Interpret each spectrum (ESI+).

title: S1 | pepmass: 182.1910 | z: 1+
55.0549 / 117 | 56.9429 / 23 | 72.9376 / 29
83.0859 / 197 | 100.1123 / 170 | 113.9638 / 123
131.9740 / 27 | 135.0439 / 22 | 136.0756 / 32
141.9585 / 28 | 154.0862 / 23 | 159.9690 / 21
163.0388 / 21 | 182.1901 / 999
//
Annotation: The ion is C12H24N+. Likely class: Organonitrogen compounds. Retention 142 s.
Peak assignments: 55.0549 C4H7+ (loss of C8H17N); 83.0859 C6H11+ (loss of C6H13N); 100.1123 C6H14N+ (loss of C6H10); 182.1901 precursor

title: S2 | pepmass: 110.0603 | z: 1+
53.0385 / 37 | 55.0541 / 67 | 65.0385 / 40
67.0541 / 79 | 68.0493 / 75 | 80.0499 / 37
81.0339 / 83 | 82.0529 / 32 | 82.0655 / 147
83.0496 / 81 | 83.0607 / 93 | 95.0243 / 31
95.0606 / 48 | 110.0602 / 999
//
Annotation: The ion is C6H8NO+. Retention 26 s.
Peak assignments: 53.0385 C4H5+ (loss of C2H3NO); 55.0541 C4H7+ (loss of C2HNO); 65.0385 C5H5+ (loss of CH3NO); 67.0541 C5H7+ (loss of HNCO); 68.0493 C4H6N+ (loss of C2H2O); 80.0499 C5H6N+ (loss of CH2O); 81.0339 C5H5O+ (loss of CH3N); 82.0655 C5H8N+ (loss of CO); 83.0496 C5H7O+ (loss of HCN); 110.0602 precursor

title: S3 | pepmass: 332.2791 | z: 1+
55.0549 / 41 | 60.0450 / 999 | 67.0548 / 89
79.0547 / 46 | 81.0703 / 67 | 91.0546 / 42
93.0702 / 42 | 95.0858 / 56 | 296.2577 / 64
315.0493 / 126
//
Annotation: Ion C18H38NO4+, likely [M+H]+ of C18H37NO4; structure open. Retention 154 s.
Peak assignments: 55.0549 C4H7+; 60.0450 C2H6NO+; 67.0548 C5H7+; 79.0547 C6H7+; 81.0703 C6H9+; 91.0546 C7H7+; 93.0702 C7H9+; 95.0858 C7H11+; 296.2577 C18H34NO2+ (loss of 2 H2O)

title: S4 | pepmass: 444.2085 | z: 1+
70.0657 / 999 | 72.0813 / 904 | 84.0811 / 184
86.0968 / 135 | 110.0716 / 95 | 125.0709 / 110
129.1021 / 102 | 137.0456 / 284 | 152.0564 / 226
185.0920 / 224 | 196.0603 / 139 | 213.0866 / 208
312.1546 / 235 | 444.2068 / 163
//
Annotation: Ion C18H30N5O8+, likely [M+H]+ of C18H29N5O8; structure open. Likely class: Polypeptides. Retention 31 s.
Peak assignments: 70.0657 C4H8N+; 72.0813 C4H10N+; 84.0811 C5H10N+; 86.0968 C5H12N+; 110.0716 C5H8N3+; 125.0709 C6H9N2O+; 129.1021 C6H13N2O+; 185.0920 C8H13N2O3+; 196.0603 C9H10NO4+; 213.0866 C9H13N2O4+; 312.1546 C14H22N3O5+ (loss of C4H8N2O3); 444.2068 precursor
Structure candidates for C18H29N5O8 [M+H]+, most likely first: CC(C)C(NC(=O)C1CCCN1C(=O)C(N)CC(=O)O)C(=O)NC(CC(N)=O)C(=O)O (in silico): 0.18; none of these: 0.82

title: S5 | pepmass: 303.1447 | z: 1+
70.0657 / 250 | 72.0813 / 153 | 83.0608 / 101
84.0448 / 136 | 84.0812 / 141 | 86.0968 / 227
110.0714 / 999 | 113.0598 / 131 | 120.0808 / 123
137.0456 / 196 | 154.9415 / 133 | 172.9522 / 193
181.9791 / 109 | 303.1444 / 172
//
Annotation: Ion C15H19N4O3+, likely [M+H]+ of C15H18N4O3; structure open. Likely class: Carboxylic acids and derivatives. Retention 32 s.
Peak assignments: 70.0657 C4H8N+; 72.0813 C4H10N+; 83.0608 C4H7N2+; 84.0448 C4H6NO+; 84.0812 C5H10N+; 86.0968 C5H12N+; 110.0714 C5H8N3+ (loss of C10H11NO3); 113.0598 C6H9O2+ (loss of C9H10N4O); 120.0808 C8H10N+ (loss of C7H9N3O3); 137.0456 C5H5N4O+ (loss of C10H14O2); 303.1444 precursor
Structure candidates for C15H18N4O3 [M+H]+, most likely first: Histidinyl-Phenylalanine, NC(Cc1cnc[nH]1)C(=O)NC(Cc1ccccc1)C(=O)O: 0.26; none of these: 0.74

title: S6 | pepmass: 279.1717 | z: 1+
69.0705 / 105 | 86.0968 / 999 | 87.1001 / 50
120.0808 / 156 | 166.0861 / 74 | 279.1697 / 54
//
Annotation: Ion C15H23N2O3+, likely [M+H]+ of C15H22N2O3; structure open. Likely class: Carboxylic acids and derivatives. Retention 137 s.
Peak assignments: 69.0705 C5H9+; 86.0968 C5H12N+ (loss of C10H11NO3); 120.0808 C8H10N+ (loss of C7H13NO3); 166.0861 C9H12NO2+ (loss of C6H11NO); 279.1697 precursor
Structure candidates for C15H22N2O3 [M+H]+, most likely first: H-Leu-Phe-OH, CC(C)CC(N)C(=O)NC(Cc1ccccc1)C(=O)O: 0.20; H-Ile-Phe, CCC(C)C(N)C(=O)NC(Cc1ccccc1)C(=O)O: 0.12; none of these: 0.68

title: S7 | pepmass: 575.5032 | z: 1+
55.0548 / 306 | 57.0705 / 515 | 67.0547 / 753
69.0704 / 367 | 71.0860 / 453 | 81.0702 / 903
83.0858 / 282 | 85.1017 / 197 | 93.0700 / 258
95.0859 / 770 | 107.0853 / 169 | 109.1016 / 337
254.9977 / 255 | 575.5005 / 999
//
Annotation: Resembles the [M+H-H2O]+ spectrum of DG 34:1 (m/z 577.5190); the precursor differs by -H2. Ion formula C37H67O4+. The link is tentative. Retention 9 s.
Peak assignments: 55.0548 C4H7+; 57.0705 C4H9+; 67.0547 C5H7+; 69.0704 C5H9+; 71.0860 C5H11+; 81.0702 C6H9+; 83.0858 C6H11+; 85.1017 C6H13+; 93.0700 C7H9+; 95.0859 C7H11+; 107.0853 C8H11+; 109.1016 C8H13+; 575.5005 precursor

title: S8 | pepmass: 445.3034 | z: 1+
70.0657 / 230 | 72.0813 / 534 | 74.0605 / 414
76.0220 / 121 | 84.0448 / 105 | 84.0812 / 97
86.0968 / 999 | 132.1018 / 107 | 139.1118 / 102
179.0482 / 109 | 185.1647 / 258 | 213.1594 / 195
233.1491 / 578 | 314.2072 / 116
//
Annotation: Ion C21H41N4O6+, likely [M+H]+ of C21H40N4O6; structure open. Retention 141 s.
Peak assignments: 70.0657 C4H8N+; 72.0813 C4H10N+; 74.0605 C3H8NO+; 84.0448 C4H6NO+; 84.0812 C5H10N+; 86.0968 C5H12N+; 132.1018 C6H14NO2+; 139.1118 C9H15O+; 185.1647 C10H21N2O+; 213.1594 C11H21N2O2+; 233.1491 C10H21N2O4+; 314.2072 C15H28N3O4+ (loss of C6H13NO2)

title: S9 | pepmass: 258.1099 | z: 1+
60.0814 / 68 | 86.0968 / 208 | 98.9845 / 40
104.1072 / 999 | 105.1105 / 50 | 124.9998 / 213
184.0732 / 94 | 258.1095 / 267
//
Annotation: Unknown. Retention 37 s.

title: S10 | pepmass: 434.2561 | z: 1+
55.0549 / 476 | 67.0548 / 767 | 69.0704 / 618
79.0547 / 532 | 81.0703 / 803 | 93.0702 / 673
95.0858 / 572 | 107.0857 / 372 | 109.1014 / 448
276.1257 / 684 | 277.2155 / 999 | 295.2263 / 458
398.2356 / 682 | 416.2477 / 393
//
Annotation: Ion C21H40NO6S+, likely [M+H]+ of C21H39NO6S; structure open. Retention 152 s.
Peak assignments: 55.0549 C4H7+; 67.0548 C5H7+; 69.0704 C5H9+; 79.0547 C6H7+; 81.0703 C6H9+; 93.0702 C7H9+; 95.0858 C7H11+; 107.0857 C8H11+; 109.1014 C8H13+; 276.1257 C12H22NO4S+ (loss of C9H18O2); 277.2155 C18H29O2+ (loss of C3H11NO4S); 295.2263 C18H31O3+ (loss of C3H9NO3S); 398.2356 C21H36NO4S+ (loss of 2 H2O); 416.2477 C21H38NO5S+ (loss of H2O)

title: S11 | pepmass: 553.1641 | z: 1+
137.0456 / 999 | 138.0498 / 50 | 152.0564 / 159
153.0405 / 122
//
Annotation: No confident match or formula. Retention 28 s.

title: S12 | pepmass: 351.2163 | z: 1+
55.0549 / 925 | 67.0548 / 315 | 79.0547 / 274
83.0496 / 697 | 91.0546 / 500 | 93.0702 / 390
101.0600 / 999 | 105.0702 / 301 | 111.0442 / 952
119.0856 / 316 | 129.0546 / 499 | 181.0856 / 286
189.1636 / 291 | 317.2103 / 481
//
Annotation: Level 3: C20H30O5 | [M+H]+ | CCC=CCC(O)C=CC1C(O)CC2OC(=CCCCC(=O)O)CC21 or isomer. Class: Organic acids and derivatives > Hydroxy acids and derivatives. Retention 149 s.
Peak assignments: 55.0549 C4H7+; 67.0548 C5H7+; 79.0547 C6H7+; 83.0496 C5H7O+; 91.0546 C7H7+; 93.0702 C7H9+; 101.0600 C5H9O2+; 105.0702 C8H9+; 111.0442 C6H7O2+; 119.0856 C9H11+; 129.0546 C6H9O3+; 181.0856 C10H13O3+ (loss of C10H18O2)

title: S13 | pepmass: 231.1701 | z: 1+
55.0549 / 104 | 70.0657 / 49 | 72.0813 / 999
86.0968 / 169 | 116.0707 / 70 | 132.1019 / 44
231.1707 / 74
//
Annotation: Level 3: C11H22N2O3 | [M+H]+ | ValylIsoleucine or isomer | N(C(=O)C(N)C(C)C)C(C(=O)O)C(C)CC. Compound class: Carboxylic acids and derivatives. Retention 115 s.
Peak assignments: 55.0549 C4H7+ (loss of C7H16N2O3); 70.0657 C4H8N+ (loss of C7H15NO3); 72.0813 C4H10N+ (loss of C7H13NO3); 86.0968 C5H12N+ (loss of C6H11NO3); 116.0707 C5H10NO2+ (loss of C6H13NO); 132.1019 C6H14NO2+ (loss of C5H9NO); 231.1707 precursor

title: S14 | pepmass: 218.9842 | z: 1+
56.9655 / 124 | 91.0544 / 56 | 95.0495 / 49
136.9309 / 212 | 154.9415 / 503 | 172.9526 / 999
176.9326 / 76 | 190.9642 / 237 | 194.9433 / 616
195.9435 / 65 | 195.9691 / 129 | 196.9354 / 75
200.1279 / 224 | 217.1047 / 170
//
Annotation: No confident match or formula. Retention 97 s.

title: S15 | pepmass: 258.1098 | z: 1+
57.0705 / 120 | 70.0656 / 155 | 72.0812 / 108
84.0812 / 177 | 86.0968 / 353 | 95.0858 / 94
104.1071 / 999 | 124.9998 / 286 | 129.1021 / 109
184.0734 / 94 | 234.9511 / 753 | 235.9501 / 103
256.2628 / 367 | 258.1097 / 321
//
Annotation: The ion is C8H21NO6P+. Retention 59 s.
Peak assignments: 57.0705 C4H9+; 70.0656 C4H8N+ (loss of C4H13O6P); 72.0812 C4H10N+ (loss of C4H11O6P); 84.0812 C5H10N+ (loss of C3H11O6P); 86.0968 C5H12N+ (loss of C3H9O6P); 95.0858 C7H11+ (loss of CH10NO6P); 104.1071 C5H14NO+ (loss of C3H7O5P); 124.9998 C2H6O4P+ (loss of C6H15NO2); 184.0734 C5H15NO4P+ (loss of C3H6O2); 258.1097 precursor

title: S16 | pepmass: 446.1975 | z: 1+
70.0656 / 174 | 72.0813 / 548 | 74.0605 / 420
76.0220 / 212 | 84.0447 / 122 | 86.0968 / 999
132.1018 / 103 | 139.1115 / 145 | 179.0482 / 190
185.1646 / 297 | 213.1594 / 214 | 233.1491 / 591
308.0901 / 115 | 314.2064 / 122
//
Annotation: Lipid *NC(CCC(=O)NC(CS)C(=O)NCC(=O)O)C(=O)O with * = one 9:1 acyl chain (C19H31N3O7S, [M+H]+), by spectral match. Retention 140 s.
Peak assignments: 70.0656 C4H8N+; 72.0813 C4H10N+; 74.0605 C3H8NO+; 76.0220 C2H6NS+; 84.0447 C4H6NO+; 86.0968 C5H12N+; 132.1018 C6H14NO2+; 139.1115 C9H15O+; 185.1646 C10H21N2O+; 213.1594 C11H21N2O2+; 233.1491 C10H21N2O4+; 308.0901 C10H18N3O6S+ (loss of C9H14O)

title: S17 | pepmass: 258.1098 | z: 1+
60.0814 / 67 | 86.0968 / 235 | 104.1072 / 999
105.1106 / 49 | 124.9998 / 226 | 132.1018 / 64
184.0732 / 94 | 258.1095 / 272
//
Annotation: Unassigned. Retention 26 s.

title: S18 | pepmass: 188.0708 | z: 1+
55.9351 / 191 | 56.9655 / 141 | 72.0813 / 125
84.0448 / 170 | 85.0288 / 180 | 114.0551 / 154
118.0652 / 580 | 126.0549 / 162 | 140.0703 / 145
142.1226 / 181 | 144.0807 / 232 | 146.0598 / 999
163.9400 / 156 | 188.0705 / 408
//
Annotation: The ion is C11H10NO2+. Retention 95 s.
Peak assignments: 84.0448 C4H6NO+ (loss of C7H4O); 85.0288 C4H5O2+ (loss of C7H5N); 118.0652 C8H8N+ (loss of C3H2O2); 144.0807 C10H10N+ (loss of CO2); 146.0598 C9H8NO+ (loss of C2H2O); 188.0705 precursor

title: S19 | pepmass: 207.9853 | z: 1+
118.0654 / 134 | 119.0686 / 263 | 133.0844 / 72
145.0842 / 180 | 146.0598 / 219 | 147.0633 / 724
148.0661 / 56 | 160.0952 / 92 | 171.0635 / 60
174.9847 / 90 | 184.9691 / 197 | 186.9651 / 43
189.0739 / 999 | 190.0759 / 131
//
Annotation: No annotation. Retention 72 s.

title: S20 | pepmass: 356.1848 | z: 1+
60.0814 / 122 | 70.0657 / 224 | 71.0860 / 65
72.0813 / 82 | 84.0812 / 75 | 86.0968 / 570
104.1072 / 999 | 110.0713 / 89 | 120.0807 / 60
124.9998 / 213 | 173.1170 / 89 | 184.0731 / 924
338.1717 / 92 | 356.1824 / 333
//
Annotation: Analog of LPC 10:0; mass difference -56.0626, -C4H8. Formula C14H30NO7P, [M+H]+. Most simply C4H8 fewer (shorter chain), position undetermined. The formula is firmer than the structure. Retention 139 s.
Peak assignments: 60.0814 C3H10N+; 70.0657 C4H8N+; 71.0860 C5H11+; 72.0813 C4H10N+; 84.0812 C5H10N+; 86.0968 C5H12N+; 104.1072 C5H14NO+; 124.9998 C2H6O4P+; 173.1170 C9H17O3+ (loss of C5H14NO4P); 184.0731 C5H15NO4P+ (loss of C9H16O3); 338.1717 C14H29NO6P+ (loss of H2O); 356.1824 precursor

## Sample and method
Organism: Mus musculus
MS platform: Q Exactive Plus
Sample metadata: time: 17 days after infection; method: C8 column, positive mode, Q Exactive Plus; material: oesophagus; treatment: infected, vehicle (water); strain: C3H/HeJ; health: acute Chagas disease
Title: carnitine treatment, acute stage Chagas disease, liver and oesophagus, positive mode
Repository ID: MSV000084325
